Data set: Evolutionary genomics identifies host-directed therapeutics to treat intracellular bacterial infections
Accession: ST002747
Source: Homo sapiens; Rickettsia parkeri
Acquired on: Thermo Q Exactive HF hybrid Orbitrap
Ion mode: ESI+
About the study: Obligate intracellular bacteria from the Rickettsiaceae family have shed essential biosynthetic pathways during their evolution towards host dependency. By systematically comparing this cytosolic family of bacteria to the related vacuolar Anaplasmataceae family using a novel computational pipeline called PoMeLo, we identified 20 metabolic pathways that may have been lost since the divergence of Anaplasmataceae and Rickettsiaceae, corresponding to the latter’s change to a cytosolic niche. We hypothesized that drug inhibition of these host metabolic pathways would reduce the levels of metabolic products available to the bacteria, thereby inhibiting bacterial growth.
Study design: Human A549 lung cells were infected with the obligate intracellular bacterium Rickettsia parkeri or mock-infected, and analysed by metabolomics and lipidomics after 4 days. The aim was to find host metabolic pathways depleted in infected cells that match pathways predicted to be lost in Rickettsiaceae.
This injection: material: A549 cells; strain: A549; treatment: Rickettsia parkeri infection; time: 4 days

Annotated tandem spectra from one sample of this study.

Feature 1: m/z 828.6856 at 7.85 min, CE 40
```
60.0817 6 C3H10N+
67.0551 4
69.0708 4 C5H9+
71.0738 3
81.0707 4
86.0972 30 C5H12N+
95.0863 4
125.0002 19 C2H6O4P+
184.0737 100 C5H15NO4P+
687.6302 11
```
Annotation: Level 3: PC O-40:2 | C48H94NO7P | [M+H]+.

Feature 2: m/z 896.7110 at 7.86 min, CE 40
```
71.0738 3
86.0972 30 C5H12N+
98.9848 3
104.1075 2
125.0002 22 C2H6O4P+
184.0737 100 C5H15NO4P+
184.1130 1
207.9979 2
896.7006 2
```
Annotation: PC 44:3, C52H98NO8P, [M+H]+; phosphatidylcholine by its class-specific fragments.

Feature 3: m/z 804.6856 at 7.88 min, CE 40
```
57.0708 2
60.0817 7 C3H10N+
71.0739 3
86.0972 30 C5H12N+
98.9848 3
104.1076 3
125.0002 20 C2H6O4P+
184.0737 100 C5H15NO4P+
663.6204 4
804.6875 2 C46H95NO7P+ (precursor)
```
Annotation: ether phosphatidylcholine; PC O-38:0; C46H94NO7P; [M+H]+. Only the total of carbons and double bonds is known.

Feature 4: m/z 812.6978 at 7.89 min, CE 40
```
67.0550 5 C5H7+
82.0660 18 C5H8N+
86.0972 5
96.0815 4 C6H10N+
184.0736 14
252.2684 7
264.2689 100
282.2791 6
614.6251 6
632.6361 11 C42H82NO2+ (loss of C6H12O6)
```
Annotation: Level 3: HexCer 18:1;O2/24:0 | C48H93NO8 | [M+H]+.

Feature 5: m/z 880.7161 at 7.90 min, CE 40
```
71.0738 4
86.0972 30 C5H12N+
98.9849 3
104.1077 2
125.0002 20 C2H6O4P+
146.9821 1
184.0736 100 C5H15NO4P+
184.1124 1
739.6528 1
880.7096 3
```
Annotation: [M+H]+ of PC O-44:4, C52H98NO7P (rule-based lipid annotation).

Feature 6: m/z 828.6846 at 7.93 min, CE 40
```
60.0817 6 C3H10N+
67.0551 6 C5H7+
69.0707 4
81.0707 6 C6H9+
83.0862 3
86.0972 27 C5H12N+
95.0861 5 C7H11+
125.0002 20 C2H6O4P+
184.0736 100 C5H15NO4P+
687.6292 15
```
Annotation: Level 3: PC O-40:2 | C48H94NO7P | [M+H]+. Sum composition; the individual chains are not resolved.

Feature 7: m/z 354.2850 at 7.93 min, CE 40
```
55.0553 4
57.0707 6 C4H9+
59.0501 40 C3H7O+
87.0449 16 C4H7O2+
101.0970 2
103.0760 100 C5H11O2+
119.0711 3
163.1328 3
175.1335 4 C9H19O3+ (loss of C8H21NO3)
301.7779 4
```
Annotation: Likely formula C17H36O6 ([M+NH4]+, ion C17H40NO6+). Confidence 0.95.
Ranked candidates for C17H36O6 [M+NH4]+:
- 38% CCCCOCCOCCOCOCCOCCOCCCC
- 62% not listed

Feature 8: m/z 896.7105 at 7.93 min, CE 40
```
71.0739 3
86.0972 26 C5H12N+
98.9850 2
104.1075 2
125.0002 19 C2H6O4P+
184.0736 100 C5H15NO4P+
184.1127 1
207.9983 1
301.7882 2
896.7171 2 C52H99NO8P+ (precursor)
```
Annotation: Fragments are those of a phosphatidylcholine. Mass fits PC 44:3, C52H98NO8P, as [M+H]+.

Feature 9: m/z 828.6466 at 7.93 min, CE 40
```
60.0817 7 C3H10N+
67.0551 7 C5H7+
69.0708 5 C5H9+
81.0707 7 C6H9+
83.0863 4
86.0972 31 C5H12N+
95.0861 7 C7H11+
125.0002 20 C2H6O4P+
184.0736 100 C5H15NO4P+
687.6301 19
```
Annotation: The ion is C47H91NO8P+. Confidence 0.99.

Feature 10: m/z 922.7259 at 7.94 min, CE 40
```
71.0737 3
86.0972 27 C5H12N+
98.9849 3
104.1076 2
125.0001 20 C2H6O4P+
184.0736 100 C5H15NO4P+
301.7700 1
301.8117 2
864.6884 1
922.7287 3 C54H101NO8P+ (precursor)
```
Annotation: PC 46:4, C54H100NO8P, [M+H]+; phosphatidylcholine by its class-specific fragments.

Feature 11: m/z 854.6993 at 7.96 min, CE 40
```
60.0817 6 C3H10N+
67.0551 6 C5H7+
69.0707 4 C5H9+
71.0737 4
81.0707 5 C6H9+
86.0972 32 C5H12N+
95.0863 4
125.0001 20 C2H6O4P+
184.0736 100 C5H15NO4P+
713.6440 10
```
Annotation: ether phosphatidylcholine; PC O-42:3; C50H96NO7P; [M+H]+. Only the total of carbons and double bonds is known.

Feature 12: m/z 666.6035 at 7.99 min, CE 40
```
57.0709 13 C4H9+
60.0818 9
67.0551 8 C5H7+
71.0865 6 C5H11+
81.0708 9 C6H9+
95.0865 9 C7H11+
102.1284 100
301.7928 7
341.3049 28
365.3073 8 C23H41O3+
```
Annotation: The ion is C41H80NO5+. Class: Glycerolipids. Confidence 1.00.

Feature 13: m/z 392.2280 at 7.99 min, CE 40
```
67.0551 1
69.0343 13 C4H5O+
113.0602 100 C6H9O2+
149.0240 3
150.0268 3
301.7861 3
```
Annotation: Likely formula C18H30O8 ([M+NH4]+, ion C18H34NO8+). Confidence 0.98.
Ranked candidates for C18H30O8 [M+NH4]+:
- 53% C=C(C)C(=O)OCCOCCOCCOCCOCCOC(=O)C(=C)C
- 47% not listed

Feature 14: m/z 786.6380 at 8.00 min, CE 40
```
55.0551 24 C4H7+
69.0708 32 C5H9+
81.0707 24 C6H9+
83.0864 23 C6H11+
86.0972 26 C5H12N+
95.0863 20 C7H11+
125.0001 20 C2H6O4P+
184.0738 100 C5H15NO4P+
395.3521 49
423.3841 79
```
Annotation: The ion is C45H89NO7P+. Confidence 0.97.

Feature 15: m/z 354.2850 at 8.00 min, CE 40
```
55.0554 4 C4H7+
57.0708 7 C4H9+
59.0501 36 C3H7O+
87.0448 14 C4H7O2+
89.0609 4
101.0968 3
103.0760 100 C5H11O2+
119.0714 3
163.1334 2
175.1340 3
```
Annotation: Likely formula C17H36O6 ([M+NH4]+, ion C17H40NO6+). Confidence 0.95.
Ranked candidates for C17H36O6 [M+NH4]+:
- 38% CCCCOCCOCCOCOCCOCCOCCCC
- 62% not listed

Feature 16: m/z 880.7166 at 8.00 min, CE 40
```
67.0551 1
71.0739 4
86.0972 30 C5H12N+
88.1130 1
98.9850 4
104.1075 2
125.0003 20 C2H6O4P+
146.9822 1
184.0737 100 C5H15NO4P+
739.6570 2
```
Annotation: [M+H]+ of PC O-44:4, C52H98NO7P (rule-based lipid annotation).

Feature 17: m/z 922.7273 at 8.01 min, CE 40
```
71.0738 4
86.0972 30 C5H12N+
98.9848 4 H4O4P+
104.1075 2
125.0002 21 C2H6O4P+
184.0737 100 C5H15NO4P+
301.7752 1
922.7350 2 C54H101NO8P+ (precursor)
```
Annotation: PC 46:4, C54H100NO8P, [M+H]+; phosphatidylcholine by its class-specific fragments. Sum composition; the individual chains are not resolved.

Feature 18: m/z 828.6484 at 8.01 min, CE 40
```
67.0552 36 C5H7+
69.0710 15 C5H9+
71.0866 17 C5H11+
81.0707 42 C6H9+
86.0971 26 C5H12N+
95.0863 38 C7H11+
125.0005 17 C2H6O4P+
184.0736 100 C5H15NO4P+
264.2675 21
687.6302 86
```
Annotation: The ion is C47H91NO8P+. Confidence 0.99.

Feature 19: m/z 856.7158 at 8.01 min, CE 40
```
60.0817 6 C3H10N+
71.0739 3
86.0972 30 C5H12N+
98.9848 3
104.1077 2
125.0002 20 C2H6O4P+
184.0737 100 C5H15NO4P+
301.7948 1
```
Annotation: Level 3: PC O-42:2 | C50H98NO7P | [M+H]+.

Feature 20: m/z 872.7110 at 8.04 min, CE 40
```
71.0738 3
86.0972 28 C5H12N+
98.9846 3
104.1073 2
125.0002 19 C2H6O4P+
184.0736 100 C5H15NO4P+
184.1132 1
872.7119 2 C50H99NO8P+ (precursor)
```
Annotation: [M+H]+ of PC 42:1, C50H98NO8P (rule-based lipid annotation).

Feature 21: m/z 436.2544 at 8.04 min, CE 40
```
56.0498 1
69.0343 12 C4H5O+
113.0363 2
113.0602 100 C6H9O2+
301.7953 2
336.9127 2
```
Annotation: Likely formula C20H34O9 ([M+NH4]+, ion C20H38NO9+). Confidence 0.98.
Ranked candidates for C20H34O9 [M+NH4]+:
- 56% C=C(C)C(=O)OCCOCCOCCOCCOCCOCCOC(=O)C(=C)C
- 44% not listed

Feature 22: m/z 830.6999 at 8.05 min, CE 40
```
60.0817 6 C3H10N+
71.0738 3
86.0972 27 C5H12N+
98.9849 3
104.1076 2
124.9377 1
125.0002 19 C2H6O4P+
167.9799 1
184.0737 100 C5H15NO4P+
```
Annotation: Level 3: PC O-40:1 | C48H96NO7P | [M+H]+.

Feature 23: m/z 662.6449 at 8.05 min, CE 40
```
67.0550 6 C5H7+
81.0704 5 C6H9+
82.0659 18 C5H8N+
95.0861 5 C7H11+
250.2534 6
252.2695 7 C17H34N+
264.2687 100
278.2838 7
282.2805 9 C18H36NO+
644.6355 10
```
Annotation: Level 3: Cer 18:1;O2/25:1 | C43H83NO3 | [M+H]+.

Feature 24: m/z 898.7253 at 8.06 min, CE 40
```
71.0738 5
86.0972 34 C5H12N+
98.9847 4
104.1077 2
125.0002 23 C2H6O4P+
184.0341 1
184.0737 100 C5H15NO4P+
185.0766 1
301.7930 2
898.7295 2 C52H101NO8P+ (precursor)
```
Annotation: Lipid: PC 44:2 (C52H100NO8P, [M+H]+). Sum composition; the individual chains are not resolved.

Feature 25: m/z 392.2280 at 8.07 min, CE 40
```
69.0344 13 C4H5O+
113.0602 100 C6H9O2+
149.0236 4 C8H5O3+
150.0272 2
301.7909 4
```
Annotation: Likely formula C18H30O8 ([M+NH4]+, ion C18H34NO8+). Confidence 0.98.
Ranked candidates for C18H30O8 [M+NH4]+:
- 53% C=C(C)C(=O)OCCOCCOCCOCCOCCOC(=O)C(=C)C
- 47% not listed

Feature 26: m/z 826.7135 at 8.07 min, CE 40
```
67.0551 4 C5H7+
82.0659 19 C5H8N+
184.0736 8
252.2694 6 C17H34N+
264.2689 100
278.2855 6 C19H36N+
282.2794 6
301.7846 4
628.6391 6
646.6500 11
```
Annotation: hexosylceramide; HexCer 18:1;O2/25:0; C49H95NO8; [M+H]+.

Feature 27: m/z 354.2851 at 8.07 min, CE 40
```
55.0551 5 C4H7+
57.0707 7 C4H9+
59.0500 40 C3H7O+
87.0448 12 C4H7O2+
89.0606 4
101.0968 3
103.0760 100 C5H11O2+
119.0709 3
175.1333 3
301.7812 3
```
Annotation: Likely formula C17H36O6 ([M+NH4]+, ion C17H40NO6+). Class: Organooxygen compounds. Confidence 0.95.
Ranked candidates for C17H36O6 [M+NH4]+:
- 38% CCCCOCCOCCOCOCCOCCOCCCC
- 62% not listed

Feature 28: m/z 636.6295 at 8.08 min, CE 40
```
56.0504 6 C3H6N+
67.0552 6 C5H7+
79.0552 5 C6H7+
82.0660 20 C5H8N+
96.0815 5 C6H10N+
250.2529 9
252.2688 7
264.2689 100
282.2793 10
618.6208 9 C41H80NO2+ (loss of H2O)
```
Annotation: [M+H]+ of Cer 18:1;O2/23:0, C41H81NO3 (rule-based lipid annotation). Double-bond positions are not determined.

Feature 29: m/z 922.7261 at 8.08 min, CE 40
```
71.0740 3
86.0972 28 C5H12N+
98.9848 4
104.1077 2
125.0003 20 C2H6O4P+
184.0737 100 C5H15NO4P+
184.1133 1
922.7313 3 C54H101NO8P+ (precursor)
```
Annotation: Lipid: PC 46:4 (C54H100NO8P, [M+H]+).

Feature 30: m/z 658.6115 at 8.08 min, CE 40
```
86.8816 2
89.0608 4
133.0868 3
266.2859 2 C18H36N+
301.7847 3
615.4011 2
658.6113 100 C41H81NNaO3+ (precursor)
```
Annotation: [M+Na]+ of Cer 41:1;O2, C41H81NO3. Another ion of the same compound would help confirm this. Confidence 0.92.

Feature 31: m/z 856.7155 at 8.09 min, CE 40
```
60.0816 6 C3H10N+
71.0738 4
86.0972 27 C5H12N+
98.9847 3
104.1075 2
124.9380 1
125.0002 19 C2H6O4P+
184.0736 100 C5H15NO4P+
301.7898 2
856.7055 1
```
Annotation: [M+H]+ of PC O-42:2, C50H98NO7P (rule-based lipid annotation).

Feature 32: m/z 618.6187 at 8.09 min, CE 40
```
56.0504 7 C3H6N+
67.0551 5 C5H7+
79.0550 5 C6H7+
82.0659 21 C5H8N+
96.0814 5 C6H10N+
250.2530 13
252.2688 11
264.2687 100
282.2795 10
618.6190 8 C41H80NO2+ (precursor)
```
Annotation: Head-group and chain ions give ceramide: Cer 18:1;O2/23:0, C41H81NO3, [M+H-H2O]+.

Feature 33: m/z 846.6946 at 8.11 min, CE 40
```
60.0817 7 C3H10N+
71.0739 3
86.0972 30 C5H12N+
98.9849 3
104.1075 2
125.0002 21 C2H6O4P+
184.0334 1
184.0736 100 C5H15NO4P+
185.0768 1
846.6974 1 C48H97NO8P+ (precursor)
```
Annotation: Level 3: PC 40:0 | C48H96NO8P | [M+H]+.

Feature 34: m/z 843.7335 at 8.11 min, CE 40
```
60.0817 6 C3H10N+
71.0739 3
86.0972 28 C5H12N+
98.9848 2
104.1076 2
125.0002 19 C2H6O4P+
184.0736 100 C5H15NO4P+
```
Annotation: SM 44:1;O2, C49H99N2O6P, [M+H]+; sphingomyelin by its class-specific fragments.

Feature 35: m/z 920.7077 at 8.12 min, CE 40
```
67.0551 18 C5H7+
69.0708 24 C5H9+
81.0708 19 C6H9+
86.0972 85 C5H12N+
95.0863 18 C7H11+
146.9821 100 C2H5NaO4P+
301.7902 24
737.6422 56
861.6351 45
920.7086 52 C52H100NNaO8P+ (precursor)
```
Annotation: Likely formula C52H100NO8P ([M+Na]+, ion C52H100NNaO8P+). Confidence 0.92.

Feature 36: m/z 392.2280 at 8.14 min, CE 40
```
69.0343 12 C4H5O+
113.0603 100 C6H9O2+
149.0237 4
150.0271 2
301.8069 3
```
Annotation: Likely formula C18H30O8 ([M+NH4]+, ion C18H34NO8+). Confidence 0.98.
Ranked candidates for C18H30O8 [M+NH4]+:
- 53% C=C(C)C(=O)OCCOCCOCCOCCOCCOC(=O)C(=C)C
- 47% not listed

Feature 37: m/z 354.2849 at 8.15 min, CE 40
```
55.0552 3
57.0708 6 C4H9+
59.0500 38 C3H7O+
87.0448 12 C4H7O2+
89.0604 3
101.0968 2
103.0760 100 C5H11O2+
119.0708 3
163.1337 3
175.1336 4 C9H19O3+ (loss of C8H21NO3)
```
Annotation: Likely formula C17H36O6 ([M+NH4]+, ion C17H40NO6+). Confidence 0.95.
Ranked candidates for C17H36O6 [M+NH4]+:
- 38% CCCCOCCOCCOCOCCOCCOCCCC
- 62% not listed

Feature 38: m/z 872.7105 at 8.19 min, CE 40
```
71.0738 3
86.0972 27 C5H12N+
98.9849 3
104.1076 2
125.0002 19 C2H6O4P+
184.0336 1
184.0736 100 C5H15NO4P+
872.7117 2 C50H99NO8P+ (precursor)
```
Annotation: Fragments are those of a phosphatidylcholine. Mass fits PC 42:1, C50H98NO8P, as [M+H]+.
